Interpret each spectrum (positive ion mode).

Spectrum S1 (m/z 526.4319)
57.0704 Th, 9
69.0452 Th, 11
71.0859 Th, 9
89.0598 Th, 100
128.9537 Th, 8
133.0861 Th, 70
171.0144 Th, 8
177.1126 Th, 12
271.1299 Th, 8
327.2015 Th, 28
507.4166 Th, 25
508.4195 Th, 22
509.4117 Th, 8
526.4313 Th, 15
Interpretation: Ion formula C27H60NO8+; adduct and structure open. Class: Organooxygen compounds. Confidence 0.98. RT 287 s.
Assigned peaks: 57.0704 C4H9+; 71.0859 C5H11+; 171.0144 C3H7O8+; 327.2015 C14H31O8+ (loss of C13H29N); 508.4195 C27H58NO7+ (loss of H2O); 526.4313 C27H60NO8+ (precursor)

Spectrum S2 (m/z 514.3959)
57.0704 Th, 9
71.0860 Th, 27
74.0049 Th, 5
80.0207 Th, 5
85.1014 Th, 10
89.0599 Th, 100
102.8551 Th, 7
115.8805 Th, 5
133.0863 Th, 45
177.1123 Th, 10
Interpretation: Likely formula C25H52O9 ([M+NH4]+, ion C25H56NO9+). Class: Organooxygen compounds. Confidence 0.94. RT 234 s.
Chance of each structure for C25H52O9 [M+NH4]+: 46% CCCCCCCCCOCCOCCOCCOCCOCCOCCOCCOCCO; 3% CC(C)CCCCCCOCCOCCOCCOCCOCCOCCOCCOCCO (in silico); 51% something else
Assigned peaks: 57.0704 C4H9+; 71.0860 C5H11+; 85.1014 C6H13+; 89.0599 C4H9O2+; 133.0863 C6H13O3+; 177.1123 C8H17O4+

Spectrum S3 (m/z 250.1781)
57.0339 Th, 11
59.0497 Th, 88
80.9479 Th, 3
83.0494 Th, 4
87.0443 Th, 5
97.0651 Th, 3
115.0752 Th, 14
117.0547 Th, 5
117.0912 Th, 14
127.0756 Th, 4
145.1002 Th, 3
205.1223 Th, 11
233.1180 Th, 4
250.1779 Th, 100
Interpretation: Ion formula C13H25NNaO2+; adduct and structure open. Another ion of the same compound would help confirm this. Confidence 0.98. RT 185 s.
Assigned peaks: 57.0339 C3H5O+ (loss of C10H20NNaO); 59.0497 C3H7O+ (loss of C10H18NNaO); 83.0494 C5H7O+ (loss of C8H18NNaO); 87.0443 C4H7O2+ (loss of C9H18NNa); 115.0752 C6H11O2+ (loss of C7H14NNa); 117.0912 C6H13O2+ (loss of C7H12NNa); 127.0756 C7H11O2+ (loss of C6H14NNa); 250.1779 C13H25NNaO2+ (precursor)

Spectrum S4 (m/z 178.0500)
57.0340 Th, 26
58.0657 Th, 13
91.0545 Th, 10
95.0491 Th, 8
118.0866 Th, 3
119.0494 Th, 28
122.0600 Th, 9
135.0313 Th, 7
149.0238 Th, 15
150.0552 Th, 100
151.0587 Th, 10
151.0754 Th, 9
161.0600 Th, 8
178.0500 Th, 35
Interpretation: Ion formula C9H8NO3+; adduct and structure open. Confidence 1.00. RT 202 s.
Assigned peaks: 57.0340 C3H5O+ (loss of C6H3NO2); 91.0545 C7H7+ (loss of C2HNO3); 95.0491 C6H7O+ (loss of C3HNO2); 119.0494 C8H7O+ (loss of CHNO2); 122.0600 C7H8NO+ (loss of C2O2); 149.0238 C8H5O3+ (loss of CH3N); 150.0552 C8H8NO2+ (loss of CO); 178.0500 C9H8NO3+ (precursor)

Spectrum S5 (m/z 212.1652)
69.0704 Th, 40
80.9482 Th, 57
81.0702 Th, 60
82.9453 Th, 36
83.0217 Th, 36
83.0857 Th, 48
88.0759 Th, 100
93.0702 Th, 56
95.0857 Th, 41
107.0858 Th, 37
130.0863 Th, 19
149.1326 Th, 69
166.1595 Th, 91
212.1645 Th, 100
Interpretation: Ion formula C12H22NO2+; adduct and structure open. Confidence 1.00. RT 159 s.
Assigned peaks: 69.0704 C5H9+ (loss of C7H13NO2); 81.0702 C6H9+ (loss of C6H13NO2); 83.0857 C6H11+ (loss of C6H11NO2); 88.0759 C4H10NO+ (loss of C8H12O); 93.0702 C7H9+ (loss of C5H13NO2); 95.0857 C7H11+ (loss of C5H11NO2); 107.0858 C8H11+ (loss of C4H11NO2); 130.0863 C6H12NO2+ (loss of C6H10); 149.1326 C11H17+ (loss of CH5NO2); 166.1595 C11H20N+ (loss of CH2O2); 212.1645 C12H22NO2+ (precursor)

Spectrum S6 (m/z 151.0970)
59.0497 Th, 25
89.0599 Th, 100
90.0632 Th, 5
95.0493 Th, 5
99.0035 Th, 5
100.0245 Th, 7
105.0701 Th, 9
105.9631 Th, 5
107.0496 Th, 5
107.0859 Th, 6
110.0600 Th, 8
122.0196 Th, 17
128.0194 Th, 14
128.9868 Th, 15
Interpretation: Likely formula C6H14O4 ([M+H]+, ion C6H15O4+). Confidence 0.93. RT 24 s.
Chance of each structure for C6H14O4 [M+H]+: 47% Triethylene glycol, OCCOCCOCCO; 53% something else
Assigned peaks: 59.0497 C3H7O+ (loss of C3H8O3); 89.0599 C4H9O2+ (loss of C2H6O2)

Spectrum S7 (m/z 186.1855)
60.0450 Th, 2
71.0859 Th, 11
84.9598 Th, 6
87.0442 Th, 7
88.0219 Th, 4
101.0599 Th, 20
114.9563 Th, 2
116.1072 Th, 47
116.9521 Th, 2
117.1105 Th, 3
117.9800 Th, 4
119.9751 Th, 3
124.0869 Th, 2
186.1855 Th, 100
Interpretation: Likely formula C11H23NO ([M+H]+, ion C11H24NO+). Confidence 0.97. RT 240 s.
Assigned peaks: 60.0450 C2H6NO+ (loss of C9H18); 71.0859 C5H11+ (loss of C6H13NO); 116.1072 C6H14NO+ (loss of C5H10); 186.1855 C11H24NO+ (precursor)

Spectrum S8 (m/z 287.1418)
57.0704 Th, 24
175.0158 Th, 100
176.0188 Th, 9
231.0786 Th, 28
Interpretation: Likely formula C14H23O4P ([M+H]+, ion C14H24O4P+). Confidence 0.98. RT 180 s.
Chance of each structure for C14H23O4P [M+H]+: 30% (2,4-ditert-butylphenyl) dihydrogen phosphate, CC(C)(C)c1ccc(OP(=O)(O)O)c(C(C)(C)C)c1; 20% (3,5-ditert-butylphenyl) dihydrogen phosphate, CC(C)(C)c1cc(OP(=O)(O)O)cc(C(C)(C)C)c1; 50% something else
Assigned peaks: 57.0704 C4H9+; 175.0158 C6H8O4P+ (loss of C8H16); 231.0786 C10H16O4P+ (loss of C4H8)

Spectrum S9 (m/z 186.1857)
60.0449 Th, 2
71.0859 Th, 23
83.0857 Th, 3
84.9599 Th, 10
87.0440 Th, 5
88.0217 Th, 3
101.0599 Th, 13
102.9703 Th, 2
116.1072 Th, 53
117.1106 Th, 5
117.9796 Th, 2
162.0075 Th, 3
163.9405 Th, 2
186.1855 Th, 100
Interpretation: Likely formula C11H23NO ([M+H]+, ion C11H24NO+). Confidence 0.97. RT 217 s.
Assigned peaks: 60.0449 C2H6NO+ (loss of C9H18); 71.0859 C5H11+ (loss of C6H13NO); 83.0857 C6H11+ (loss of C5H13NO); 116.1072 C6H14NO+ (loss of C5H10); 186.1855 C11H24NO+ (precursor)

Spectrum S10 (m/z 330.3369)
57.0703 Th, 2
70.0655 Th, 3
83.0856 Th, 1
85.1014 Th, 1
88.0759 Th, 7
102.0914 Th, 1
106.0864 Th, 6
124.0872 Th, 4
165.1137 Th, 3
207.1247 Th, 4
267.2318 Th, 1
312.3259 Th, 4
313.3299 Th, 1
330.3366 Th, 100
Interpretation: Ion formula C20H44NO2+; adduct and structure open. Confidence 1.00. RT 249 s.
Assigned peaks: 57.0703 C4H9+; 83.0856 C6H11+; 85.1014 C6H13+; 312.3259 C20H42NO+ (loss of H2O); 330.3366 C20H44NO2+ (precursor)

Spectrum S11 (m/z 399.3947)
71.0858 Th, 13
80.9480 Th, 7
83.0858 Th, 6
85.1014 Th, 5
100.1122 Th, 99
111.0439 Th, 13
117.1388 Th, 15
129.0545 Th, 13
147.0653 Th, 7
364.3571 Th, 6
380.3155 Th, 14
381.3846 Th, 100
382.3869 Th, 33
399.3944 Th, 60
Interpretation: Likely formula C24H50N2O2 ([M+H]+, ion C24H51N2O2+). Class: Fatty Acyls. Confidence 0.98. RT 214 s.
Chance of each structure for C24H50N2O2 [M+H]+: 30% N-(6-aminohexyl)-12-hydroxyoctadecanamide, CCCCCCC(O)CCCCCCCCCCC(=O)NCCCCCCN; 4% CCCCCCCCCCCCCCCC(O)CC(=O)NCCCCCCN (in silico); 3% CCCCCCCCC(O)CCCCCCCCC(=O)NCCCCCCN (in silico); 63% something else
Assigned peaks: 71.0858 C5H11+; 83.0858 C6H11+; 85.1014 C6H13+; 100.1122 C6H14N+; 111.0439 C6H7O2+; 117.1388 C6H17N2+; 364.3571 C24H46NO+ (loss of H2O + NH3); 381.3846 C24H49N2O+ (loss of H2O); 399.3944 C24H51N2O2+ (precursor)

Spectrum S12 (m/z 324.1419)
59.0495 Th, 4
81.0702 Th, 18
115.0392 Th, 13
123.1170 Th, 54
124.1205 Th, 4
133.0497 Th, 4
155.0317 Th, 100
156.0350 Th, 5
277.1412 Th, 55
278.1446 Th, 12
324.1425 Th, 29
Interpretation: Likely formula C14H23NO6 ([M+Na]+, ion C14H23NNaO6+). Class: Fatty Acyls. Confidence 0.97. RT 221 s.
Assigned peaks: 59.0495 C3H7O+; 81.0702 C6H9+; 115.0392 C5H7O3+; 123.1170 C9H15+; 133.0497 C5H9O4+ (loss of C9H14NNaO2); 155.0317 C5H8NaO4+ (loss of C9H15NO2); 324.1425 C14H23NNaO6+ (precursor)

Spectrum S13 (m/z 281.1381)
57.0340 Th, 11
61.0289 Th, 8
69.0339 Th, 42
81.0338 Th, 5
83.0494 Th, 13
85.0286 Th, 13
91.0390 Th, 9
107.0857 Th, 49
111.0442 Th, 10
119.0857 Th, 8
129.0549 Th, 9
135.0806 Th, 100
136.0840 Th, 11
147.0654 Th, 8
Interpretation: Ion formula C15H21O5+; adduct and structure open. Confidence 1.00. RT 217 s.
Chance of each structure for C15H22O6 [M+H-H2O]+: 27% Cc1ccc(C2OC(CO)C(O)C(C(O)CO)O2)cc1C; 9% Cc1ccc(C2OCC(O)C(C(O)C(O)CO)O2)cc1C; 7% Cc1ccc(C2OCC(O)C(C(O)C(O)CO)O2)c(C)c1; 57% something else
Assigned peaks: 57.0340 C3H5O+; 61.0289 C2H5O2+; 69.0339 C4H5O+; 81.0338 C5H5O+; 83.0494 C5H7O+ (loss of C10H14O4); 85.0286 C4H5O2+ (loss of C11H16O3); 91.0390 C3H7O3+ (loss of C12H14O2); 107.0857 C8H11+ (loss of C7H10O5); 111.0442 C6H7O2+ (loss of C9H14O3); 119.0857 C9H11+ (loss of C6H10O5); 129.0549 C6H9O3+ (loss of C9H12O2); 135.0806 C9H11O+ (loss of C6H10O4); 147.0654 C6H11O4+ (loss of C9H10O)

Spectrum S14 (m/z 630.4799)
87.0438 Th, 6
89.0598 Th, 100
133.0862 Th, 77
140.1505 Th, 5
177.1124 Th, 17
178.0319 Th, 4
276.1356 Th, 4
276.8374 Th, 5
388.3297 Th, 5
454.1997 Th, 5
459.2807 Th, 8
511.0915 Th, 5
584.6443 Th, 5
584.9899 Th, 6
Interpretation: Likely formula C31H64O11 ([M+NH4]+, ion C31H68NO11+). Class: Organooxygen compounds. Confidence 0.95. RT 257 s.
Chance of each structure for C31H64O11 [M+NH4]+: 13% CCCCCCCCCCCOCCOCCOCCOCCOCCOCCOCCOCCOCCOCCO; 3% CCCCCCCCCC(C)OCCOCCOCCOCCOCCOCCOCCOCCOCCOCCO (in silico); 84% something else
Assigned peaks: 87.0438 C4H7O2+; 89.0598 C4H9O2+; 133.0862 C6H13O3+; 177.1124 C8H17O4+; 459.2807 C20H43O11+ (loss of C11H25N)

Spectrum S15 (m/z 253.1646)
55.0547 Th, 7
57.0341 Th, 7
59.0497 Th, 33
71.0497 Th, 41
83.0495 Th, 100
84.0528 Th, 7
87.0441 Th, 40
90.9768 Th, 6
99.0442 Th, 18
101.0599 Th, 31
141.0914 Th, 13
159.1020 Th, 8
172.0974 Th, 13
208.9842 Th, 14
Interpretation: Likely formula C11H24O6 ([M+H]+, ion C11H25O6+). Confidence 0.90. RT 63 s.
Chance of each structure for C11H24O6 [M+H]+: 15% CC(O)COCC(CO)(CO)COCC(C)O (in silico); 85% something else
Assigned peaks: 55.0547 C4H7+ (loss of C7H18O6); 57.0341 C3H5O+ (loss of C8H20O5); 59.0497 C3H7O+ (loss of C8H18O5); 71.0497 C4H7O+ (loss of C7H18O5); 83.0495 C5H7O+ (loss of C6H18O5); 87.0441 C4H7O2+ (loss of C7H18O4); 99.0442 C5H7O2+ (loss of C6H18O4); 101.0599 C5H9O2+ (loss of C6H16O4); 141.0914 C8H13O2+ (loss of C3H12O4); 159.1020 C8H15O3+ (loss of C3H10O3)

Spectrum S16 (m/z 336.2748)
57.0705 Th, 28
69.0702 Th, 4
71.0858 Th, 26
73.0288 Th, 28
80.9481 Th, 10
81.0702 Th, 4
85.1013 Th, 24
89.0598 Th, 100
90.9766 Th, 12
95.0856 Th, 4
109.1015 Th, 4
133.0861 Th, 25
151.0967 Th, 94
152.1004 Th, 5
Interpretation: Likely formula C17H34O5 ([M+NH4]+, ion C17H38NO5+). Confidence 0.95. RT 275 s.
Chance of each structure for C17H34O5 [M+NH4]+: 19% CCCCCCCCCCOCCOCCOCCOC=O (in silico); 81% something else
Assigned peaks: 57.0705 C4H9+; 71.0858 C5H11+; 73.0288 C3H5O2+; 81.0702 C6H9+; 85.1013 C6H13+; 151.0967 C6H15O4+ (loss of C11H23NO)

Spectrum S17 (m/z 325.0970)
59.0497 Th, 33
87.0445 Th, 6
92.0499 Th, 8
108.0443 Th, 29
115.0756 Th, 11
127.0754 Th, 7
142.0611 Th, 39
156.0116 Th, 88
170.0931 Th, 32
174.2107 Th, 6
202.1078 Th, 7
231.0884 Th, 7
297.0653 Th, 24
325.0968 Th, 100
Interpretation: Likely formula C13H16N4O4S ([M+H]+, ion C13H17N4O4S+). Class: Benzene and substituted derivatives. Confidence 0.96. RT 166 s.
Chance of each structure for C13H16N4O4S [M+H]+: 9% CCOc1nc(NS(=O)(=O)c2ccc(N)cc2)cc(OC)n1 (in silico); 5% CCOc1cc(NS(=O)(=O)c2ccc(N)cc2)nc(OC)n1 (in silico); 3% CCOc1cc(OC)nc(NS(=O)(=O)c2ccc(N)cc2)n1 (in silico); 83% something else
Assigned peaks: 59.0497 C3H7O+; 87.0445 C4H7O2+; 92.0499 C6H6N+; 108.0443 C6H6NO+; 115.0756 C6H11O2+; 127.0754 C7H11O2+ (loss of C6H6N4O2S); 142.0611 C5H8N3O2+ (loss of C8H9NO2S); 156.0116 C6H6NO2S+ (loss of C7H11N3O2); 170.0931 C7H12N3O2+ (loss of C6H5NO2S); 231.0884 C11H11N4O2+ (loss of C2H6O2S); 297.0653 C11H13N4O4S+ (loss of C2H4); 325.0968 C13H17N4O4S+ (precursor)

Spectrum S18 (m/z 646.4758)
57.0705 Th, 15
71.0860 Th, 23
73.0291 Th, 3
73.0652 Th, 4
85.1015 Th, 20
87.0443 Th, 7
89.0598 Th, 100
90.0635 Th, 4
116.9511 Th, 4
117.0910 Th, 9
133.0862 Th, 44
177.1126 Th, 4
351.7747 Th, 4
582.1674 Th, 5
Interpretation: Likely formula C31H64O12 ([M+NH4]+, ion C31H68NO12+). Class: Organooxygen compounds. Confidence 0.97. RT 232 s.
Chance of each structure for C31H64O12 [M+NH4]+: 45% CCCCCCCCCOCCOCCOCCOCCOCCOCCOCCOCCOCCOCCOCCO; 55% something else
Assigned peaks: 57.0705 C4H9+; 71.0860 C5H11+; 73.0652 C4H9O+; 85.1015 C6H13+; 87.0443 C4H7O2+; 89.0598 C4H9O2+; 117.0910 C6H13O2+; 133.0862 C6H13O3+; 177.1126 C8H17O4+

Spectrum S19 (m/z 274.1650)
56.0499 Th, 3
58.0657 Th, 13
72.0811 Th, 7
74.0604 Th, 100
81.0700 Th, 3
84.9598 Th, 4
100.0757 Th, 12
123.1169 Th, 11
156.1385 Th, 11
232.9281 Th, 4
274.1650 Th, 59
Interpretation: Likely formula C13H23NO5 ([M+H]+, ion C13H24NO5+). Class: Piperidines. Confidence 0.99. RT 100 s.
Chance of each structure for C13H23NO5 [M+H]+: 42% CC1(C)CC(OC(=O)CCC(=O)O)CC(C)(C)N1O; 17% CC(C(=O)O)C(=O)OC1CC(C)(C)N(O)C(C)(C)C1; 6% CC1(C)CCC(OC(=O)CCC(=O)O)C(C)(C)N1O; 5% 1-O-ethyl 2-O-(1-hydroxy-2,2,6,6-tetramethylpiperidin-4-yl), CCOC(=O)C(=O)OC1CC(C)(C)N(O)C(C)(C)C1; 5% CC1(C)C(O)CCN(OC(=O)CCC(=O)O)C1(C)C; 25% something else
Assigned peaks: 58.0657 C3H8N+; 72.0811 C4H10N+; 74.0604 C3H8NO+; 100.0757 C5H10NO+ (loss of C8H14O4); 123.1169 C9H15+ (loss of C4H9NO5); 156.1385 C9H18NO+ (loss of C4H6O4); 274.1650 C13H24NO5+ (precursor)

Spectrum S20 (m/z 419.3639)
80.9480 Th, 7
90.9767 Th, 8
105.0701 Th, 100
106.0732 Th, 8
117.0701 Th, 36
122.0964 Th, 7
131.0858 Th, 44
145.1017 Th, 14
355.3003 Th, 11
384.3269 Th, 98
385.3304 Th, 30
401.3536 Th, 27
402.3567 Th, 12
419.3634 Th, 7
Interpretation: Likely formula C26H46N2O2 ([M+H]+, ion C26H47N2O2+). Confidence 0.83. RT 215 s.
Assigned peaks: 105.0701 C8H9+; 117.0701 C9H9+; 122.0964 C8H12N+; 131.0858 C10H11+; 145.1017 C11H13+; 355.3003 C25H39O+ (loss of CH8N2O); 384.3269 C26H42NO+ (loss of H2O + NH3); 401.3536 C26H45N2O+ (loss of H2O); 419.3634 C26H47N2O2+ (precursor)

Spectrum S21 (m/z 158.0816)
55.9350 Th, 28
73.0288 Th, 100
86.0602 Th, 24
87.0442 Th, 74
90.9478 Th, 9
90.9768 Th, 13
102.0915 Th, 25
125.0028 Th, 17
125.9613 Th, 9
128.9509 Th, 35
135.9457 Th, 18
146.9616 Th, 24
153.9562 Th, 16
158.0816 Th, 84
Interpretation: Ion formula C7H12NO3+; adduct and structure open. May be an in-source fragment. Confidence 0.91. RT 196 s.
Assigned peaks: 73.0288 C3H5O2+ (loss of C4H7NO); 86.0602 C4H8NO+ (loss of C3H4O2); 87.0442 C4H7O2+ (loss of C3H5NO); 102.0915 C5H12NO+ (loss of C2O2); 158.0816 C7H12NO3+ (precursor)

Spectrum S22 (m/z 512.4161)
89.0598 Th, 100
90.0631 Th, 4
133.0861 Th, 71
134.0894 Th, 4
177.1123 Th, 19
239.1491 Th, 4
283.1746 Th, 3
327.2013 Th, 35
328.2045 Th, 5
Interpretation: Likely formula C26H54O8 ([M+NH4]+, ion C26H58NO8+). Class: Organooxygen compounds. Confidence 0.96. RT 272 s.
Chance of each structure for C26H54O8 [M+NH4]+: 30% Dodecylheptaglycol, CCCCCCCCCCCCOCCOCCOCCOCCOCCOCCOCCO; 5% CCCCCCCCCCC(C)OCCOCCOCCOCCOCCOCCOCCO (in silico); 65% something else
Assigned peaks: 89.0598 C4H9O2+; 133.0861 C6H13O3+; 177.1123 C8H17O4+; 327.2013 C14H31O8+ (loss of C12H27N)

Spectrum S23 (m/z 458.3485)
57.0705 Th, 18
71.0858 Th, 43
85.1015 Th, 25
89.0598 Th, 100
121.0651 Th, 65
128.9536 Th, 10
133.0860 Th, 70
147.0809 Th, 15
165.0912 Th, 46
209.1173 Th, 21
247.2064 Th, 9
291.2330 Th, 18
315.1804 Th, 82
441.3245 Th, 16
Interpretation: Ion formula C25H48NO6+; adduct and structure open. Class: Benzene and substituted derivatives. Confidence 1.00. RT 268 s.
Assigned peaks: 57.0705 C4H9+; 71.0858 C5H11+; 85.1015 C6H13+; 121.0651 C8H9O+; 147.0809 C10H11O+; 165.0912 C10H13O2+; 209.1173 C12H17O3+; 247.2064 C17H27O+; 315.1804 C16H27O6+ (loss of C9H21N)

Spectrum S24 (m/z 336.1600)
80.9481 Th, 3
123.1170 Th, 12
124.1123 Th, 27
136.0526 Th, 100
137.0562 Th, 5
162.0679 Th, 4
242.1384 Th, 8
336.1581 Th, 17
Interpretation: Level 4: C21H22NO3+. RT 213 s.
Assigned peaks: 123.1170 C9H15+; 124.1123 C8H14N+; 136.0526 C8H8O2+•; 336.1581 C21H22NO3+ (precursor)

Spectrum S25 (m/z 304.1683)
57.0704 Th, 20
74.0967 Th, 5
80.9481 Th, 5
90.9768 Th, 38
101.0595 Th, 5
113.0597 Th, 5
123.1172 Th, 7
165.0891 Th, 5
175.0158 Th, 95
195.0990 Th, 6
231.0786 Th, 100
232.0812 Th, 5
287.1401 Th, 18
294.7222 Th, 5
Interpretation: Likely formula C14H23O4P ([M+NH4]+, ion C14H27NO4P+). Confidence 0.94. RT 180 s.
Chance of each structure for C14H23O4P [M+NH4]+: 10% dibutyl phenyl phosphate, CCCCOP(=O)(OCCCC)Oc1ccccc1; 9% (2,4-ditert-butylphenyl) dihydrogen phosphate, CC(C)(C)c1ccc(OP(=O)(O)O)c(C(C)(C)C)c1; 5% (3,5-ditert-butylphenyl) dihydrogen phosphate, CC(C)(C)c1cc(OP(=O)(O)O)cc(C(C)(C)C)c1; 76% something else
Assigned peaks: 57.0704 C4H9+; 123.1172 C9H15+ (loss of C5H12NO4P); 175.0158 C6H8O4P+ (loss of C8H19N); 231.0786 C10H16O4P+ (loss of C4H11N); 287.1401 C14H24O4P+ (loss of NH3)

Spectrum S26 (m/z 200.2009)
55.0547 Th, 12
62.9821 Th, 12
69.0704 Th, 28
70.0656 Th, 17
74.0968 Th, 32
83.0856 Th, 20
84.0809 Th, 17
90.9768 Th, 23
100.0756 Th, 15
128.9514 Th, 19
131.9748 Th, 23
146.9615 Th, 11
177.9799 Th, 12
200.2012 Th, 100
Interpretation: Ion formula C12H26NO+; adduct and structure open. Confidence 0.93. RT 273 s.
Assigned peaks: 55.0547 C4H7+ (loss of C8H19NO); 69.0704 C5H9+ (loss of C7H17NO); 70.0656 C4H8N+ (loss of C8H18O); 74.0968 C4H12N+ (loss of C8H14O); 83.0856 C6H11+ (loss of C6H15NO); 84.0809 C5H10N+ (loss of C7H16O); 100.0756 C5H10NO+ (loss of C7H16); 200.2012 C12H26NO+ (precursor)

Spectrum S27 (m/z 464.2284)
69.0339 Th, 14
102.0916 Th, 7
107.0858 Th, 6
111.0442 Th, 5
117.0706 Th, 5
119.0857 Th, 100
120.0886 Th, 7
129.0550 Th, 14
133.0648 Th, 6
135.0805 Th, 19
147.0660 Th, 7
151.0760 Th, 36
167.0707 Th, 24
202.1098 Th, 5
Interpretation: Likely formula C24H30O8 ([M+NH4]+, ion C24H34NO8+). Confidence 0.92. RT 187 s.
Chance of each structure for C24H30O8 [M+NH4]+: 16% COc1ccc(C2OCC3OC(c4ccc(C)c(C)c4)OC(C(O)CO)C3O2)cc1OC; 3% COc1ccc(C2OC3COC(c4ccc(C)c(C)c4)OC3C(C(O)CO)O2)cc1OC; 81% something else
Assigned peaks: 69.0339 C4H5O+; 107.0858 C8H11+; 111.0442 C6H7O2+; 117.0706 C9H9+; 119.0857 C9H11+; 129.0550 C6H9O3+; 133.0648 C9H9O+; 135.0805 C9H11O+; 147.0660 C6H11O4+; 151.0760 C9H11O2+; 167.0707 C9H11O3+

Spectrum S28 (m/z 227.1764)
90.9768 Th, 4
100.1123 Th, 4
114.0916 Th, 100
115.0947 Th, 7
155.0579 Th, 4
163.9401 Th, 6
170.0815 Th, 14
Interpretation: Ion formula C12H23N2O2+; adduct and structure open. Confidence 0.98. RT 59 s.
Assigned peaks: 114.0916 C6H12NO+ (loss of C6H11NO)

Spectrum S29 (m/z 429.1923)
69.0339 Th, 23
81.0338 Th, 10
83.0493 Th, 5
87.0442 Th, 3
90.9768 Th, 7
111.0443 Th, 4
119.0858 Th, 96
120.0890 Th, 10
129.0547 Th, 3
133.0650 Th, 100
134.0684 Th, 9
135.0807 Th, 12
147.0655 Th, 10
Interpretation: Ion formula C24H29O7+; adduct and structure open. Confidence 0.94. RT 197 s.
Assigned peaks: 69.0339 C4H5O+; 81.0338 C5H5O+; 83.0493 C5H7O+; 119.0858 C9H11+; 133.0650 C9H9O+; 135.0807 C9H11O+; 147.0655 C6H11O4+

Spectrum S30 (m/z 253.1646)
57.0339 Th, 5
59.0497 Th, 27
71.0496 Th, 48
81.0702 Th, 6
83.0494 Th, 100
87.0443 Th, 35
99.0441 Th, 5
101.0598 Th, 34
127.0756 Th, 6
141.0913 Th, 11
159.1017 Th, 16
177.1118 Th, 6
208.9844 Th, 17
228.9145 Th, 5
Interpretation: Likely formula C11H24O6 ([M+H]+, ion C11H25O6+). Confidence 0.91. RT 23 s.
Chance of each structure for C11H24O6 [M+H]+: 15% CC(O)COCC(CO)(CO)COCC(C)O (in silico); 85% something else
Assigned peaks: 57.0339 C3H5O+ (loss of C8H20O5); 59.0497 C3H7O+ (loss of C8H18O5); 71.0496 C4H7O+ (loss of C7H18O5); 81.0702 C6H9+ (loss of C5H16O6); 83.0494 C5H7O+ (loss of C6H18O5); 87.0443 C4H7O2+ (loss of C7H18O4); 99.0441 C5H7O2+ (loss of C6H18O4); 101.0598 C5H9O2+ (loss of C6H16O4); 127.0756 C7H11O2+ (loss of C4H14O4); 141.0913 C8H13O2+ (loss of C3H12O4); 159.1017 C8H15O3+ (loss of C3H10O3); 177.1118 C8H17O4+ (loss of C3H8O2)

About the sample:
Acquired on: Q Exactive
Method: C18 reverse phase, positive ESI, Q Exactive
Run type: blank
Tags: SEED, untargeted metabolomics, fecal
